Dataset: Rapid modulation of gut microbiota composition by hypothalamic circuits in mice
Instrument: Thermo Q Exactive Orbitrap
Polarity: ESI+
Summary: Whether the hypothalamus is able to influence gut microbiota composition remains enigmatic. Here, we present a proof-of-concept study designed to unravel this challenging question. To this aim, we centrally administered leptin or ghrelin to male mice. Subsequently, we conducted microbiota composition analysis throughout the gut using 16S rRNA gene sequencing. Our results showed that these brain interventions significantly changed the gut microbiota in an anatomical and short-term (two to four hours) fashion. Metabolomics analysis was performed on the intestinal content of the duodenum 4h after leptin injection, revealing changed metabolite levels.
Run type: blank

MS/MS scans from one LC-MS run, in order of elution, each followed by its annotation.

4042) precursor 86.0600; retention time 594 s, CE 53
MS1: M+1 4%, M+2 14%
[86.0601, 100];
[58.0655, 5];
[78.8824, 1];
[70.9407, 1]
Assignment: Composition C4H8NO+; not identified further.
Annotated peaks: 86.0601: C4H8NO+ precursor; 58.0655: C3H8N+ (CO lost)
Possible structures for C4H7NO [M+H]+ (probability): 1,3-dimethylaziridin-2-one, CC1C(=O)N1C: 0.09; 3-ethylaziridin-2-one, CCC1NC1=O: 0.04; something else: 0.87

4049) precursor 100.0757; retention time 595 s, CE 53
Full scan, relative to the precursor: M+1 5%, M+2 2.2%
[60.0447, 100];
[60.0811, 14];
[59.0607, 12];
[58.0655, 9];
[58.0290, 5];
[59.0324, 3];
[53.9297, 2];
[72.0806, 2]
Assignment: Composition C5H10NO+; not identified further.
Annotated peaks: 60.0447: C2H6NO+ (C3H4 lost); 58.0655: C3H8N+ (C2H2O lost); 58.0290: C2H4NO+ (C3H6 lost)

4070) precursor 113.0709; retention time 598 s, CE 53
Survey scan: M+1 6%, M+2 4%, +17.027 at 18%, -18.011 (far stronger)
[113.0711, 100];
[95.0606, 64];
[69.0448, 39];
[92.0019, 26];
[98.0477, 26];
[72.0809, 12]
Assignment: Composition C5H9N2O+; not identified further.
Annotated peaks: 113.0711: C5H9N2O+ precursor; 95.0606: C5H7N2+ (H2O lost); 69.0448: C3H5N2+ (C2H4O lost)

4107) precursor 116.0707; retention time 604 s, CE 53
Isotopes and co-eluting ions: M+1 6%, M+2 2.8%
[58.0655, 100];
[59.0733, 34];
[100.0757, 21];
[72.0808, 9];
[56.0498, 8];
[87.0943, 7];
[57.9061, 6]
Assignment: Composition C5H10NO2+; not identified further.
Annotated peaks: 72.0808: C4H10N+ (CO2 lost); 58.0655: C3H8N+ (C2H2O2 lost); 56.0498: C3H6N+ (C2H4O2 lost)

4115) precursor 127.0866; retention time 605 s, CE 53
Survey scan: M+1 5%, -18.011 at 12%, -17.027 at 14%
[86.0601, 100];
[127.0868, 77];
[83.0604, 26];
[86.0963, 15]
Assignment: Composition C6H11N2O+; not identified further.
Annotated peaks: 127.0868: C6H11N2O+ precursor; 86.0601: C4H8NO+ (C2H3N lost); 83.0604: C4H7N2+ (C2H4O lost)

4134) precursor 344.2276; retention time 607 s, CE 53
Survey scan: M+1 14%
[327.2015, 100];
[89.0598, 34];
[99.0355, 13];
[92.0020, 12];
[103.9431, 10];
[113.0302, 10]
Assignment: heptaethylene glycol, OCCOCCOCCOCCOCCOCCOCCO; C14H30O8, [M+NH4]+. No standard was run. Class: Organooxygen compounds.
Annotated peaks: 327.2015: C14H31O8+ (NH3 lost); 89.0598: C4H9O2+ from *CCOCCO
Possible structures for C14H30O8 [M+NH4]+ (probability): heptaethylene glycol, OCCOCCOCCOCCOCCOCCOCCO: 0.92; something else: 0.08

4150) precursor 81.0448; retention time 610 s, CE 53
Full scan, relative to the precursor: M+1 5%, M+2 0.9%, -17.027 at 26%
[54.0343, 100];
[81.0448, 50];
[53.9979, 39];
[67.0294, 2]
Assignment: Likely formula C4H4N2 ([M+H]+, ion C4H5N2+).
Annotated peaks: 81.0448: C4H5N2+ precursor; 54.0343: C3H4N+ (HCN lost)
Possible structures for C4H4N2 [M+H]+ (probability): Pyrimidine, c1cncnc1: 0.30; Pyrazine, c1cnccn1: 0.17; Succinonitrile, N#CCCC#N: 0.09; Pyridazine, c1ccnnc1: 0.08; cyclobut-3-ene-1,2-diimine, N=c1ccc1=N: 0.06; something else: 0.30

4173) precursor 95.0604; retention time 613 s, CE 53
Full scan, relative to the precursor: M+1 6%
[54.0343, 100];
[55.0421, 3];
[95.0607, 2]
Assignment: Composition C5H7N2+; not identified further.
Annotated peaks: 95.0607: C5H7N2+ precursor; 54.0343: C3H4N+ (C2H3N lost)

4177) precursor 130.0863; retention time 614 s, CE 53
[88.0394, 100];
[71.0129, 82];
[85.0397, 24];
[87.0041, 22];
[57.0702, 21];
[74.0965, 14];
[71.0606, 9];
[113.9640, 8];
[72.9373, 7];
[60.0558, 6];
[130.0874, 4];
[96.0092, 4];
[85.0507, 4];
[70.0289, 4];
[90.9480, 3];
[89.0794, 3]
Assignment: Likely formula C6H11NO2 ([M+H]+, ion C6H12NO2+).
Annotated peaks: 130.0874: C6H12NO2+ precursor; 88.0394: C3H6NO2+ (C3H6 lost); 74.0965: C4H12N+ (C2O2 lost); 71.0129: C3H3O2+ (C3H9N lost); 57.0702: C4H9+ (C2H3NO2 lost)
Possible structures for C6H11NO2 [M+H]+ (probability): CC(C)NC(=O)C=CO (in silico): 0.09; 3-propoxyprop-2-enamide, CCCOC=CC(N)=O: 0.03; 3-hydroxy-N-propylprop-2-enamide, CCCNC(=O)C=CO: 0.03; something else: 0.85

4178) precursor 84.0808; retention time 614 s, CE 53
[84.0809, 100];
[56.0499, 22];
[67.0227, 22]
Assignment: Composition C5H10N+; not identified further. Possibly formed in the source.
Annotated peaks: 84.0809: C5H10N+ precursor; 56.0499: C3H6N+ (C2H4 lost)

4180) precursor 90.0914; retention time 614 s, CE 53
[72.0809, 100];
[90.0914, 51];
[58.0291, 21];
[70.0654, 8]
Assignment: Likely formula C4H11NO ([M+H]+, ion C4H12NO+). Class: Organonitrogen compounds.
Annotated peaks: 90.0914: C4H12NO+ precursor; 72.0809: C4H10N+ (H2O lost)
Possible structures for C4H11NO [M+H]+ (probability): Dimethylethanolamine, CN(C)CCO: 0.30; 2-(ethylamino)ethanol, CCNCCO: 0.05; something else: 0.65

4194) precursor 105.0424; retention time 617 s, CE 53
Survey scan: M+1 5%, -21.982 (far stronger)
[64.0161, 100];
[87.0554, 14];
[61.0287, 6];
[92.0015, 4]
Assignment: Composition C4H6N2Na+; not identified further. This ion alone may not settle the call.
Annotated peaks: 64.0161: C2H3NNa+ (C2H3N lost)

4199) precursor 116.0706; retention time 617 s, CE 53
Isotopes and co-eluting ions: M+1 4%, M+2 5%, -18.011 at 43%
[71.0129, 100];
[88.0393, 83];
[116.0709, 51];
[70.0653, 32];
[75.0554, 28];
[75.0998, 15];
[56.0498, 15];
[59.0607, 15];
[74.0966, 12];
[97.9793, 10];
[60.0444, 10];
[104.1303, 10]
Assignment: Likely formula C5H9NO2 ([M+H]+, ion C5H10NO2+).
Annotated peaks: 116.0709: C5H10NO2+ precursor; 88.0393: C3H6NO2+ (C2H4 lost); 71.0129: C3H3O2+ (C2H7N lost); 70.0653: C4H8N+ (CH2O2 lost); 60.0444: C2H6NO+ (C3H4O lost); 56.0498: C3H6N+ (C2H4O2 lost)

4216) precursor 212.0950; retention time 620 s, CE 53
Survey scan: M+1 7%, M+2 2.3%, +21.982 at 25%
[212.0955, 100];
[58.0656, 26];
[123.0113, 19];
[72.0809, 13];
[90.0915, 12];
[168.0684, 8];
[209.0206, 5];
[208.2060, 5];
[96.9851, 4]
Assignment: Composition C7H18NO4S+; not identified further. Class: Organic sulfonic acids and derivatives.
Annotated peaks: 212.0955: C7H18NO4S+ precursor; 168.0684: C5H14NO3S+ (C2H4O lost); 123.0113: C3H7O3S+ (C4H11NO lost); 90.0915: C4H12NO+ (C3H6O3S lost); 72.0809: C4H10N+ (C3H8O4S lost); 58.0656: C3H8N+ (C4H10O4S lost)

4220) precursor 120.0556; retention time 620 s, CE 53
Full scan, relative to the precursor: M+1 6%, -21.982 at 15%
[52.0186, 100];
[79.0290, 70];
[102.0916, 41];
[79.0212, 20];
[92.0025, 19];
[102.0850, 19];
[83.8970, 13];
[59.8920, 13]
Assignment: Composition C6H6N3+; not identified further.
Annotated peaks: 79.0290: C4H3N2+ (C2H3N lost); 52.0186: C3H2N+ (C3H4N2 lost)

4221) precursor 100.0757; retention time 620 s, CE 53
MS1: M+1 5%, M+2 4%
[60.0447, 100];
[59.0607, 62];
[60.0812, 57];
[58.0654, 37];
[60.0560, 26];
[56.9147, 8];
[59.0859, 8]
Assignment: Composition C5H10NO+; not identified further.
Annotated peaks: 60.0447: C2H6NO+ (C3H4 lost); 58.0654: C3H8N+ (C2H2O lost)

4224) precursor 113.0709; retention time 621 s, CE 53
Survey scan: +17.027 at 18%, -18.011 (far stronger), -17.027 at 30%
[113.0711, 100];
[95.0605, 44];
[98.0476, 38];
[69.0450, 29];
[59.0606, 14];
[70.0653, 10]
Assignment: Composition C5H9N2O+; not identified further.
Annotated peaks: 113.0711: C5H9N2O+ precursor; 95.0605: C5H7N2+ (H2O lost); 70.0653: C4H8N+ (HNCO lost); 69.0450: C3H5N2+ (C2H4O lost); 59.0606: C2H7N2+ (C3H2O lost)

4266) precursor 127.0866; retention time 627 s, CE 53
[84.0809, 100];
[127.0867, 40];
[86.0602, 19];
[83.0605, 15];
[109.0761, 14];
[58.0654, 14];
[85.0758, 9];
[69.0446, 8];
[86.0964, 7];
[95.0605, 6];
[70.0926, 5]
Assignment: Composition C6H11N2O+; not identified further.
Annotated peaks: 127.0867: C6H11N2O+ precursor; 109.0761: C6H9N2+ (H2O lost); 95.0605: C5H7N2+ (CH4O lost); 86.0602: C4H8NO+ (C2H3N lost); 85.0758: C4H9N2+ (C2H2O lost); 84.0809: C5H10N+ (HNCO lost); 83.0605: C4H7N2+ (C2H4O lost); 69.0446: C3H5N2+ (C3H6O lost); 58.0654: C3H8N+ (C3H3NO lost)
